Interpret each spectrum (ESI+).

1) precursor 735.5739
(184.0736,102)[C9H12O4+•] (185.0768,11) (379.2822,999)[C21H40NaO4+] (380.2863,214) (381.2842,26) (732.4747,12) (733.4872,12)
Interpretation: Ion formula C42H80NaO8+; adduct and structure open. Class: Glycerolipids. tR 625 s.

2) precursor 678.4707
(86.0961,24) (125.0014,48)[C2H6O4P+] (184.0747,999)[C5H15NO4P+] (185.0775,57) (186.0777,14) (678.4708,776)[C35H69NO9P+ (precursor)]
Interpretation: Ion formula C35H69NO9P+; adduct and structure open. Class: Glycerophospholipids. tR 630 s.

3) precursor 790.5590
(86.0973,20) (125.0004,68)[C2H6O4P+] (184.0741,999)[C5H15NO4P+] (185.0772,65) (186.0795,13) (772.5479,19) (773.5538,16) (786.5997,57) (787.6008,58) (788.6077,21) (790.5604,404)[C42H81NO10P+ (precursor)]
Interpretation: Ion C42H81NO10P+, likely [M+H]+ of C42H80NO10P; structure open. Class: Glycerophospholipids. tR 662 s.

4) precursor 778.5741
(85.1040,29) (86.0971,38) (104.1090,13) (121.1017,15) (125.0009,72)[C2H6O4P+] (127.1537,12) (133.0842,16) (146.9828,28) (166.0623,14) (184.0744,999)[C5H15NO4P+] (185.0774,40) (354.2822,14) (576.5112,12) (597.4850,16) (637.5576,213) (638.5602,95) (639.5654,28) (693.9894,20) (775.3688,12) (775.5730,11) (776.5458,19) (778.5675,50)
Interpretation: Ion formula C45H81NO7P+; adduct and structure open. tR 686 s.

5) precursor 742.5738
(86.0994,26) (97.0656,35) (124.9997,46)[C2H6O4P+] (133.0646,24) (147.1178,21) (178.1590,23) (184.0747,999)[C5H15NO4P+] (185.0767,28) (186.0792,23) (195.1038,39) (265.1526,25) (267.2760,43) (478.3376,24) (501.2523,21) (583.4844,29) (602.5253,24) (603.5347,147)[C39H71O4+] (604.5352,104)[C38H70NO4+] (605.5478,21) (681.4308,21) (739.3278,22) (742.5708,171)[C42H81NO7P+ (precursor)]
Interpretation: Level 3: PC O-34:3 | C42H80NO7P | [M+H]+. Sum composition; the individual chains are not resolved. tR 695 s.

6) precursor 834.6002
(86.0976,16) (125.0000,56)[C2H6O4P+] (184.0740,999)[C5H15NO4P+] (185.0772,64) (186.0840,11) (653.4651,15) (830.4900,10) (832.5815,23) (834.5995,289)[C48H85NO8P+ (precursor)]
Interpretation: Lipid: PC 40:6 (C48H84NO8P, [M+H]+). Sum composition; the individual chains are not resolved. tR 701 s.

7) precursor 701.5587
(86.0970,33) (104.1085,11) (125.0018,11) (184.0745,999)[C5H15NO4P+] (185.0772,56) (186.0802,26) (251.1286,13) (341.1570,11) (645.3598,15) (698.4135,69) (699.4229,24) (701.5587,204)[C39H78N2O6P+ (precursor)]
Interpretation: Fragments are those of a sphingomyelin. Mass fits SM 34:2;O2, C39H77N2O6P, as [M+H]+. Sum composition; the individual chains are not resolved. tR 722 s.

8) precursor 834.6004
(86.0981,36) (125.0011,79)[C2H6O4P+] (184.0741,999)[C5H15NO4P+] (185.0774,54) (834.6015,425)[C48H85NO8P+ (precursor)]
Interpretation: [M+H]+ of PC 40:6, C48H84NO8P. tR 740 s.

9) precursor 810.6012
(86.0975,26) (125.0004,56)[C2H6O4P+] (166.0631,13) (184.0742,999)[C5H15NO4P+] (185.0776,55) (808.5805,30) (810.6004,185)[C46H85NO8P+ (precursor)]
Interpretation: Lipid: PC 38:4 (C46H84NO8P, [M+H]+). tR 744 s.

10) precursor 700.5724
(170.0910,51) (184.0750,155) (209.0811,67)[C11H13O4+] (225.0390,52) (252.2667,65) (264.2268,40) (264.2681,801) (265.2709,115) (282.2752,68) (355.0843,40) (367.1675,48) (490.4980,38) (502.4905,60) (503.5151,42) (520.5135,128)[C34H66NO2+] (521.5223,69) (682.5654,296)[C40H76NO7+ (loss of H2O)] (683.5622,175) (697.4155,999) (698.4181,320) (698.8891,40) (698.9735,49)
Interpretation: HexCer 18:1;O2/16:0, C40H77NO8, [M+H]+; hexosylceramide by its class-specific fragments. tR 765 s.

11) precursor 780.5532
(86.0982,29) (125.0008,65)[C2H6O4P+] (146.9822,72) (166.0643,14) (184.0742,999)[C5H15NO4P+] (185.0776,47) (577.5197,10) (599.4999,17) (693.9942,27) (723.5012,13) (776.5665,16) (777.5833,17) (780.5522,348)[C44H79NO8P+ (precursor)]
Interpretation: Ion C44H79NO8P+, likely [M+H]+ of C44H78NO8P; structure open. Class: Glycerophospholipids. tR 776 s.

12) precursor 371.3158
(78.0475,131)[C6H6+•] (84.9595,128) (101.0606,211)[C5H9O2+] (111.0451,371)[C6H7O2+] (129.0562,999)[C6H9O3+] (131.0013,99) (143.8586,106) (147.0664,500)[C6H11O4+] (166.9304,99) (167.1877,102) (186.9352,106) (190.8850,128) (200.8582,102) (217.0527,106) (219.0338,102) (227.1477,128) (230.9005,183) (254.8551,118) (263.7760,122) (272.8495,102) (310.9127,115) (339.9765,144)
Interpretation: Ion formula C22H43O4+; adduct and structure open. tR 839 s.

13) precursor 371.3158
(101.0575,195) (109.0672,77) (111.0454,124)[C6H7O2+] (126.8471,98) (129.0561,999)[C6H9O3+] (130.0555,107) (147.0640,257) (150.9579,137) (154.9807,79) (182.9949,77) (186.9522,79) (188.0194,107) (208.8790,92) (226.9313,73) (235.8782,73) (238.1169,77) (239.8716,81) (252.8650,86) (294.9508,96) (305.9040,71) (348.9551,73) (351.0428,98)
Interpretation: Ion formula C22H43O4+; adduct and structure open. tR 885 s.

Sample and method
Organism: Mus musculus
MS platform: maXis 4G
Preparation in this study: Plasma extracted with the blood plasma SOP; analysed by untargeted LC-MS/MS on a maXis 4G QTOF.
Group: germ-free mouse
Data set: Nobel twin study blood plasma
Accession: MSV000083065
